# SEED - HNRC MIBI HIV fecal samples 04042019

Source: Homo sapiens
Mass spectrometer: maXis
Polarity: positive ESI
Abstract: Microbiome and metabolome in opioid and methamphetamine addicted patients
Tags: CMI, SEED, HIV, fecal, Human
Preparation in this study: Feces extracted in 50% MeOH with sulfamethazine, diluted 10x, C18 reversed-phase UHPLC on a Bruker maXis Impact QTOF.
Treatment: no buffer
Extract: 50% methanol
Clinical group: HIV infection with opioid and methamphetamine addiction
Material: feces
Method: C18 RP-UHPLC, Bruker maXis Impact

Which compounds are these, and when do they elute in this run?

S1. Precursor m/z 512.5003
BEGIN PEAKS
1) 240.267 6 C16H34N+
2) 242.246 43 C15H32NO+
3) 252.266 49 C17H34N+
4) 253.269 8
5) 256.261 13 C16H34NO+
6) 266.281 7 C18H36N+
7) 270.277 65 C17H36NO+
8) 271.279 14
9) 284.294 14 C18H38NO+
10) 288.286 8 C17H38NO2+
11) 476.480 17 C32H62NO+ loss of 2 H2O
12) 494.488 100 C32H64NO2+ loss of H2O
13) 495.490 48
14) 496.493 7
END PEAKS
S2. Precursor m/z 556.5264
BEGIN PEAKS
1) 252.267 31 C17H34N+
2) 254.246 8 C16H32NO+
3) 266.282 25 C18H36N+
4) 270.277 48 C17H36NO+
5) 271.280 10
6) 284.291 43 C18H38NO+
7) 285.297 8
8) 520.506 38 C34H66NO2+ loss of 2 H2O
9) 521.507 15
10) 536.501 17
11) 538.516 100 C34H68NO3+ loss of H2O
12) 539.519 42
13) 540.522 8
14) 556.526 10 precursor
END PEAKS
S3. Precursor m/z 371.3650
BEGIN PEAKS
1) 81.068 48 C6H9+
2) 95.084 99 C7H11+
3) 107.084 27 C8H11+
4) 109.099 100 C8H13+
5) 121.099 53 C9H13+
6) 123.116 46 C9H15+
7) 135.115 68 C10H15+
8) 137.130 38 C10H17+
9) 149.131 80 C11H17+
10) 151.146 27 C11H19+
11) 163.147 48 C12H19+
12) 175.146 18 C13H19+
13) 177.162 21 C13H21+
14) 189.163 25 C14H21+
END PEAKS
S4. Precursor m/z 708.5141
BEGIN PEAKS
1) 145.098 4
2) 149.129 4
3) 215.177 4
4) 227.141 4 C16H19O+
5) 245.151 4
6) 259.167 3
7) 309.255 31
8) 310.260 4
9) 337.249 15
10) 355.261 31
11) 356.262 5
12) 412.284 7 C26H38NO3+
13) 430.292 19
14) 708.514 100 precursor
END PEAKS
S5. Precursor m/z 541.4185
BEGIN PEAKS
1) 287.194 100
2) 288.197 17
3) 299.196 8 C18H26F3+
4) 311.293 3
5) 522.517 4
6) 539.330 4
7) 541.416 72 precursor
END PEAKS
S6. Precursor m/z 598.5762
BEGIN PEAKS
1) 268.300 7 C18H38N+
2) 280.301 38
3) 281.300 7
4) 287.195 15
5) 294.314 7 C20H40N+
6) 298.308 68 C19H40NO+
7) 299.315 9
8) 316.315 11 C19H42NO2+
9) 562.552 26 C37H72NO2+ loss of 2 H2O
10) 563.555 17
11) 580.563 100 C37H74NO3+ loss of H2O
12) 581.567 47
13) 582.571 9
14) 598.575 16 precursor
END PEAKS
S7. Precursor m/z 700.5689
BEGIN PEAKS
1) 164.004 4
2) 252.265 11 C17H34N+
3) 264.266 100 C18H34N+
4) 265.270 24
5) 282.276 15 C18H36NO+
6) 520.504 11 C34H66NO2+
7) 521.510 6
8) 522.523 9 C34H68NO2+
9) 523.523 5 C38H67+
10) 560.500 9
11) 658.473 8
12) 682.563 9
13) 684.571 7
14) 697.539 5
END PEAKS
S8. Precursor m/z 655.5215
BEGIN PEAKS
1) 106.048 29 C3H8NO3+
2) 145.059 69 C5H9N2O3+
3) 163.069 15 C5H11N2O4+
4) 233.225 29 C17H29+
5) 251.234 48 C17H31O+
6) 280.262 84 C18H34NO+
7) 281.265 14
8) 298.271 14 C18H36NO2+
9) 308.256 100 C19H34NO2+
10) 309.260 25
11) 326.267 42 C19H36NO3+
12) 395.287 52 C22H39N2O4+
13) 413.298 45 C22H41N2O5+
14) 637.512 11 C37H69N2O6+ loss of H2O
END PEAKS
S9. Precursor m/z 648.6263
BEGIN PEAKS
1) 252.267 12 C17H34N+
2) 253.271 4
3) 264.266 100 C18H34N+
4) 265.270 16
5) 282.280 13
6) 283.279 5
7) 577.526 8
8) 613.607 4
9) 630.628 6
10) 631.621 5
11) 645.607 4
END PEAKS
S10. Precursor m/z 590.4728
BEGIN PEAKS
1) 348.249 8 C19H35NNaO3+
2) 349.251 2
3) 366.258 1
4) 533.452 1
5) 587.545 2
6) 588.554 1
7) 590.472 100 precursor
END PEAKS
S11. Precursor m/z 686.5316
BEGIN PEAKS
1) 145.100 26 C11H13+
2) 149.131 12 C11H17+
3) 215.177 15 C16H23+
4) 227.142 18 C16H19O+
5) 245.152 20 C16H21O2+
6) 309.255 100 C23H33+
7) 310.259 28
8) 337.250 54 C24H33O+
9) 338.255 15
10) 355.261 90 C24H35O2+
11) 356.264 25
12) 412.283 13 C26H38NO3+
13) 430.292 48 C26H40NO4+
14) 431.294 13
END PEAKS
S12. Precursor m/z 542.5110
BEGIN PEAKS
1) 109.099 9 C8H13+
2) 252.266 29 C17H34N+
3) 253.212 11 C16H29O2+
4) 266.282 24 C18H36N+
5) 270.276 55 C17H36NO+
6) 271.280 8
7) 284.293 45 C18H38NO+
8) 285.297 11
9) 506.489 34 C33H64NO2+ loss of 2 H2O
10) 507.495 17
11) 522.484 16
12) 524.501 100 C33H66NO3+ loss of H2O
13) 525.504 36
14) 526.507 9
END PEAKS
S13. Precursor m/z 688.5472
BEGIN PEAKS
1) 158.079 8 C7H12NO3+
2) 215.177 11 C16H23+
3) 321.257 12 C24H33+
4) 339.267 29 C24H35O+
5) 340.268 11
6) 414.297 100 C26H40NO3+
7) 415.299 36
8) 435.278 11
9) 449.296 19
10) 550.518 13 C35H68NO3+
11) 604.488 31 C37H66NO5+ loss of C5H8O
12) 605.486 8 C41H65O3+ loss of CH9NO3
13) 673.522 8
14) 685.429 8
END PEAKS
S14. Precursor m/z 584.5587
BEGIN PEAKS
1) 268.262 12 C17H34NO+
2) 268.298 8 C18H38N+
3) 280.297 37 C19H38N+
4) 281.301 8
5) 284.293 13 C18H38NO+
6) 298.308 60 C19H40NO+
7) 299.312 15
8) 316.319 8 C19H42NO2+
9) 548.536 35 C36H70NO2+ loss of 2 H2O
10) 549.540 15
11) 566.548 100 C36H72NO3+ loss of H2O
12) 567.551 43
13) 568.554 8
14) 584.558 9 precursor
END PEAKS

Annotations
S1 (512.5003): Likely formula C32H65NO3 ([M+H]+, ion C32H66NO3+). Class: Sphingolipids. Confidence 0.99. It comes off at 10.1 min.
S2 (556.5264): Likely formula C34H69NO4 ([M+H]+, ion C34H70NO4+). Class: Sphingolipids. It comes off at 9.9 min.
S3 (371.3650): The ion is C27H47+. Class: Steroids and steroid derivatives. Confidence 1.00. It comes off at 10.5 min.
S4 (708.5141): Likely formula C42H71NO6 ([M+Na]+, ion C42H71NNaO6+). Class: Steroids and steroid derivatives. This ion alone may not settle the call. Confidence 0.91. It comes off at 9.9 min.
S5 (541.4185): The ion is best explained as C29H52F3N6+. It comes off at 11.0 min.
S6 (598.5762): Likely formula C37H75NO4 ([M+H]+, ion C37H76NO4+). Class: Sphingolipids. Confidence 0.96. It comes off at 10.9 min.
S7 (700.5689): Head-group and chain ions give hexosylceramide: HexCer 18:1;O2/16:0, C40H77NO8, [M+H]+. It comes off at 9.7 min.
S8 (655.5215): Likely formula C37H70N2O7 ([M+H]+, ion C37H71N2O7+). Class: Carboxylic acids and derivatives. It comes off at 10.0 min.
Chance of each structure for C37H70N2O7 [M+H]+: CC(C)CCCCCCCCCCCC(=O)OC(CCCCCCCCCCCC(C)C)CC(=O)NCC(=O)NC(CO)C(=O)O (49%) | NAGlySer 15:0/17:0, CCCCCCCCCCCCCCC(=O)OC(CCCCCCCC)CCCCCCCC(=O)NCC(=O)NC(CO)C(=O)O (5%) | something else (46%)
S9 (648.6263): Head-group and chain ions give ceramide: Cer 18:1;O2/24:1, C42H81NO3, [M+H]+. Double-bond positions are not determined. It comes off at 11.1 min.
S10 (590.4728): Likely formula C34H65NO5 ([M+Na]+, ion C34H65NNaO5+). Class: Carboxylic acids and derivatives. It comes off at 10.4 min.
Chance of each structure for C34H65NO5 [M+Na]+: CC(C)CCCCCCCCCCCC(=O)OC(CCCCCCCCCCCC(C)C)CC(=O)NCC(=O)O (49%) | NAGly 15:0/17:0, CCCCCCCCCCCCCCC(=O)OC(CCCCCCCC)CCCCCCCC(=O)NCC(=O)O (16%) | CCCCCCCCCCCCCCC(CC(=O)NCC(=O)O)OC(=O)CCCCCCCCCCCC(C)C (5%) | something else (30%)
S11 (686.5316): Likely formula C42H71NO6 ([M+H]+, ion C42H72NO6+). Class: Steroids and steroid derivatives. Confidence 0.98. It comes off at 9.9 min.
Chance of each structure for C42H71NO6 [M+H]+: CCCCCCCCCCCCCCCC(=O)OC1CCC2(C)C(CCC3C2CC(=O)C2(C)C(C(C)CCC(=O)NCC(=O)O)CCC32)C1 (in silico) (18%) | something else (82%)
S12 (542.5110): Likely formula C33H67NO4 ([M+H]+, ion C33H68NO4+). Class: Sphingolipids. Confidence 0.93. It comes off at 9.8 min.
S13 (688.5472): Likely formula C42H73NO6 ([M+H]+, ion C42H74NO6+). Class: Steroids and steroid derivatives. Confidence 0.91. It comes off at 10.2 min.
Chance of each structure for C42H73NO6 [M+H]+: CCCCCCCCCCCCCCCC(=O)OC1CCC2(C)C(CCC3C2CC(O)C2(C)C(C(C)CCC(=O)NCC(=O)O)CCC32)C1 (45%) | something else (55%)
S14 (584.5587): Likely formula C36H73NO4 ([M+H]+, ion C36H74NO4+). Class: Sphingolipids. It comes off at 10.5 min.
